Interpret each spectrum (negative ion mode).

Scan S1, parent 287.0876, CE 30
[241.0825,999] (C10H13N2O5- (loss of CH2O2))
[151.0513,67] (C7H7N2O2- (loss of C4H8O5))
[125.0353,27]
Result: The ion is C11H15N2O7-. Likely class: Pyrimidine nucleosides. (p = 1.00). Elutes at 1.7 min.

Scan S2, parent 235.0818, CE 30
[235.0818,999] (C9H15O7- (precursor))
[75.0086,610] (C2H3O3- (loss of C7H12O4))
[145.9305,475]
[101.9408,445]
[85.0294,397] (C4H5O2- (loss of C5H10O5))
[113.0242,245] (C5H5O3- (loss of C4H10O4))
[217.0713,96] (C9H13O6- (loss of H2O))
[146.9383,70]
[173.0816,69] (C8H13O4- (loss of CH2O3))
[95.0137,61] (C5H3O2- (loss of C4H12O5))
[129.0191,59] (C5H5O4- (loss of C4H10O3))
[157.0141,58] (C6H5O5- (loss of C3H10O2))
[175.0612,58] (C7H11O5- (loss of C2H4O2))
[57.0345,55] (C3H5O- (loss of C6H10O6))
[59.0137,41] (C2H3O2- (loss of C7H12O5))
[83.0138,40] (C4H3O2- (loss of C5H12O5))
[71.0138,39] (C3H3O2- (loss of C6H12O5))
[190.9272,27]
[87.0086,27] (C3H3O3- (loss of C6H12O4))
[117.0191,24]
[112.0165,22]
[99.0088,20]
[73.0294,17]
[132.0065,15]
[89.0244,13]
[80.9652,13]
Result: Ion C9H15O7-, likely [M-H]- of C9H16O7; structure open. Likely class: Organooxygen compounds. (p = 0.98). Elutes at 1.7 min.

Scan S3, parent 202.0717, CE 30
[74.0247,999] (C2H4NO2- glycinate)
[202.0716,613] (C8H12NO5- (precursor))
[83.0502,523] (C5H7O- (loss of C3H5NO4))
[164.8356,187]
[184.0605,185] (C8H10NO4- (loss of H2O))
[114.0923,142] (C6H12NO- (loss of C2O4))
[127.0399,139] (C6H7O3- (*C(=O)CCCCC(=O)O))
[140.0716,123] (C7H10NO2- (loss of CH2O3))
[158.0822,52] (C7H12NO3- (loss of CO2))
[166.8328,44]
[184.0426,35]
[62.9088,22]
Result: Putatively Adipoylglycine (C8H13NO5, [M-H]-): N(CC(=O)O)C(=O)CCCCC(=O)O. Elutes at 1.7 min.

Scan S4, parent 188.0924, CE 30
[74.0246,999] (C2H4NO2- (loss of C6H10O2))
[141.8678,975]
[188.0924,529] (C8H14NO4- (precursor))
[159.8785,82]
[61.9882,80]
[100.9535,43]
[126.0918,41] (C7H12NO- (loss of CH2O3))
[144.9595,32]
[142.0869,26]
[144.1030,23]
Result: Ion C8H14NO4-, likely [M-H]- of C8H15NO4; structure open. Likely class: Carboxylic acids and derivatives. (p = 0.99). Elutes at 1.7 min.
Possible structures for C8H15NO4 [M-H]- (probability): 5-hydroxyhexanoylglycine, CC(O)CCCC(=O)NCC(=O)O, p=0.21 | 2-(6-hydroxyhexanoylamino)acetic acid, O=C(O)CNC(=O)CCCCCO (in silico), p=0.11 | 4-hydroxyhexanoylglycine, CCC(O)CCC(=O)NCC(=O)O, p=0.05 | other, p=0.63

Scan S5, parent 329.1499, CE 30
[164.0714,999] (C9H10NO2- (loss of C9H11NO2))
[87.0088,222] (C3H3O3-)
[147.0448,129] (C9H7O2- (loss of C9H14N2O2))
[127.8699,98]
[136.1476,64]
[80.0059,62]
Result: The ion is C18H21N2O4-. (p = 0.97). Elutes at 1.8 min.

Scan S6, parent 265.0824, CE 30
[221.0927,999] (C11H13N2O3- (loss of CO2))
[136.0400,869] (C7H6NO2- (loss of C5H7NO3))
[265.0826,853] (C12H13N2O5- (precursor))
[177.1030,390] (C10H13N2O- (loss of C2O4))
[135.0565,230] (C7H7N2O- (loss of C5H6O4))
[220.0061,185]
[126.9360,180]
[247.0724,177] (C12H11N2O4- (loss of H2O))
[218.9980,174]
[127.9436,151]
[128.0350,109] (C5H6NO3- (loss of C7H7NO2))
[221.0096,104]
[92.0505,84] (C6H6N- (loss of C6H7NO5))
[238.0171,81]
[203.0825,72] (C11H11N2O2- (loss of CH2O3))
[82.9462,70]
[229.1183,67]
[239.0196,57]
[80.9651,57]
[101.9408,56]
[175.0082,48]
[87.9250,47]
[216.9837,45]
[237.0093,43]
[61.9881,30]
[201.9922,30]
[221.0714,29]
[202.0137,27]
[201.0098,27]
[219.0507,26]
[171.9332,25]
[175.0868,25]
[59.0138,25]
[85.0293,24]
[145.9304,23]
[75.0088,21]
Result: The ion is C12H13N2O5-. Likely class: Carboxylic acids and derivatives. (p = 1.00). Elutes at 1.8 min.

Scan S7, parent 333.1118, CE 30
[246.0800,999] (C10H16NO4S- (loss of C3H5NO2))
[228.0697,655] (C10H14NO3S- (loss of C3H7NO3))
[333.1118,523] (C13H21N2O6S- (precursor))
[212.0923,376] (C10H14NO4- (loss of C3H7NO2S))
[194.0818,327] (C10H12NO3- (loss of C3H9NO3S))
[74.0246,295] (C2H4NO2-)
[228.0412,39]
[150.0921,36]
[246.1127,28]
[259.9580,24]
[216.0698,23]
Result: Ion C13H21N2O6S-, likely [M-H]- of C13H22N2O6S; structure open. Likely class: Carboxylic acids and derivatives. (p = 0.95). Elutes at 1.8 min.

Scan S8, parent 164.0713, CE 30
[164.0712,999] (C9H10NO2- (precursor))
[147.0447,899] (C9H7O2- (loss of NH3))
[72.0090,247] (C2H2NO2- (loss of C7H8))
[103.0551,46] (C8H7- (loss of CH3NO2))
[91.0552,36]
Result: The ion is C9H10NO2-. Likely class: Carboxylic acids and derivatives. Possibly formed in the source. (p = 1.00). Elutes at 1.8 min.

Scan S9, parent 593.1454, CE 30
[384.0768,999]
[265.0035,905]
[218.9983,334]
[221.0141,255] (C4H8ClF2N2O4-)
[382.0597,101] (C16H14ClFN3O5-)
[367.0497,88]
[338.0710,88]
[323.0592,74]
[237.0075,41]
[385.0778,29]
[67.9775,26]
Result: Formula only (level 4): ion C23H28ClF2N4O10-; adduct uncertain. Elutes at 1.8 min.

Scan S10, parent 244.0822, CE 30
[74.0246,999] (C2H4NO2- (loss of C8H10O4))
[116.0351,810] (C4H6NO3- (loss of C6H8O3))
[244.0813,100] (C10H14NO6- (precursor))
[182.0820,89] (C9H12NO3- (loss of CH2O3))
[184.0625,61]
[128.0346,59] (C5H6NO3- (loss of C5H8O3))
[164.0351,54] (C8H6NO3- (loss of C2H8O3))
[200.0912,41]
[83.0770,39]
[133.1129,38]
[152.1375,36]
[200.1412,33]
Result: Ion C10H14NO6-, likely [M-H]- of C10H15NO6; structure open. Likely class: Carboxylic acids and derivatives. (p = 0.96). Elutes at 1.9 min.

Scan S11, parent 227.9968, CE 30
[227.9967,999] (C8H6NO5S- (precursor))
[148.0402,605] (C8H6NO2- (loss of SO3))
[79.9575,156]
[80.9651,95] (HO3S- (loss of C8H5NO2))
[137.8987,63]
[146.0248,59]
[134.1121,39]
[175.9899,38]
Result: Ion C8H6NO5S-, likely [M-H]- of C8H7NO5S; structure open. (p = 0.98). Elutes at 1.9 min.
Possible structures for C8H7NO5S [M-H]- (probability): (2-oxo-1,3-dihydroindol-5-yl) hydrogen sulfate, O=C1Cc2cc(OS(=O)(=O)O)ccc2N1, p=0.24 | (5-hydroxy-1H-indol-6-yl) hydrogen sulfate, O=S(=O)(O)Oc1cc2[nH]ccc2cc1O, p=0.06 | 5,6-dihydroxyindole-1-sulfonic acid, O=S(=O)(O)n1ccc2cc(O)c(O)cc21, p=0.05 | other, p=0.65

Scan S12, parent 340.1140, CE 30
[127.0509,999] (C5H7N2O2-)
[225.0512,282] (C9H9N2O5- (loss of C5H9NO2))
[114.0557,40] (C5H8NO2-)
[128.0349,33]
[137.0716,27]
Result: Ion C14H18N3O7-, likely [M-H]- of C14H19N3O7; structure open. (p = 0.99). Elutes at 1.9 min.
Possible structures for C14H19N3O7 [M-H]- (probability): O=C(O)CC(NC(=O)C1CCC(=O)N1)C(=O)N1CCCC1C(=O)O (in silico), p=0.23 | other, p=0.77

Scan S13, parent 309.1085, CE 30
[128.0351,999] (C5H6NO3- (*C(=O)CCC(N)C(=O)O))
[180.0662,593] (C9H10NO3- (*NC(Cc1ccc(O)cc1)C(=O)O))
[291.0980,209] (C14H15N2O5- (loss of H2O))
[127.0511,188] (C5H7N2O2- (loss of C9H10O4))
[167.0459,183] (C7H7N2O3- (loss of C7H10O3))
[220.0064,156]
[247.1083,95] (C13H15N2O3- (loss of CH2O3))
[263.9959,79]
[282.0073,39]
[185.0566,36] (C7H9N2O4- (loss of C7H8O2))
[309.1086,34] (C14H17N2O6- (precursor))
[119.0500,29] (C8H7O- (loss of C6H10N2O5))
[163.0401,25] (C9H7O3- (*C(Cc1ccc(O)cc1)C(=O)O))
[265.1201,24]
[101.9408,21]
[145.9307,21]
Result: C14H18N2O6, seen as [M-H]-. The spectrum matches Glutamyltyrosine, NC(CCC(=O)NC(Cc1ccc(O)cc1)C(=O)O)C(=O)O (MSI level 2). Compound class: Organic acids and derivatives > Carboxylic acids and derivatives. Elutes at 2.0 min.

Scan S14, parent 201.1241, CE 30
[201.1247,999] (C9H17N2O3- (precursor))
[157.1345,465] (C8H17N2O- (loss of CO2))
[130.0873,176] (C6H12NO2- (loss of C3H5NO))
[79.9573,164]
[164.8364,152]
[184.0611,114]
Result: Ion C9H17N2O3-, likely [M-H]- of C9H18N2O3; structure open. Likely class: Carboxylic acids and derivatives. (p = 0.95). Elutes at 2.0 min.
Possible structures for C9H18N2O3 [M-H]- (probability): Ala-Ile, CCC(C)C(NC(=O)C(C)N)C(=O)O, p=0.13 | Ala-Leu, CC(C)CC(NC(=O)C(C)N)C(=O)O, p=0.11 | other, p=0.76

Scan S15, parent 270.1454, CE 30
[270.1455,999] (C12H20N3O4- (precursor))
[226.1556,594] (C11H20N3O2- (loss of CO2))
[116.0717,522] (C5H10NO2- (loss of C7H10N2O2))
[153.0675,160] (C7H9N2O2- (loss of C5H11NO2))
[129.1034,106] (C6H13N2O- (loss of C6H7NO3))
[107.0093,74]
[188.9026,68]
Result: The ion is C12H20N3O4-. Likely class: Carboxylic acids and derivatives. (p = 1.00). Elutes at 2.1 min.

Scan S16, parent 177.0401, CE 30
[44.9982,999] (CHO2- (loss of C5H8O4))
[141.8675,364]
[129.0190,339] (C5H5O4- (loss of CH4O2))
[53.9657,292]
[117.0194,281] (C4H5O4- (loss of C2H4O2))
[97.0551,277]
[70.9856,270]
[147.9422,238]
[99.0082,217] (C4H3O3- (loss of C2H6O3))
[75.9137,209]
[87.0095,208] (C3H3O3- (loss of C3H6O3))
Result: The ion is C6H9O6-. (p = 1.00). Elutes at 2.2 min.

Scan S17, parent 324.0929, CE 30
[263.0765,999] (C10H15O8- (loss of CH3NO2))
[113.0244,73] (C5H5O3-)
[75.0086,54] (C2H3O3-)
[85.0293,42] (C4H5O2-)
[136.9091,37]
[190.8736,36]
[178.9207,36]
[224.1079,31]
[60.0090,31]
[212.2599,26]
Result: Best ion formula, uncertain: C11H18NO10-. (p = 0.56). Elutes at 2.2 min.

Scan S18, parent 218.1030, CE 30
[88.0402,999] (C3H6NO2- (loss of C6H10O3))
[146.0820,619] (C6H12NO3- (*NC(=O)C(O)C(C)(C)CO))
[218.1030,384] (C9H16NO5- (precursor))
[71.0137,112] (C3H3O2- (loss of C6H13NO3))
[127.8700,55]
[71.0500,27]
Result: [M-H]- of C9H17NO5: pantothenic acid, CC(C)(CO)C(O)C(=O)NCCC(=O)O. Likely class: Organooxygen compounds. (p = 0.97). Elutes at 2.2 min.
Possible structures for C9H17NO5 [M-H]- (probability): pantothenic acid, CC(C)(CO)C(O)C(=O)NCCC(=O)O, p=0.97 | other, p=0.03

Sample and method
Source: Mus musculus
Instrument: Thermo Orbitrap Exploris 120
Run details: strain: C57BL/6J; material: ileal contents; extract: 80% methanol-water; treatment: saline control (gavage); dose: 0 mg/kg; time: 8 weeks
Data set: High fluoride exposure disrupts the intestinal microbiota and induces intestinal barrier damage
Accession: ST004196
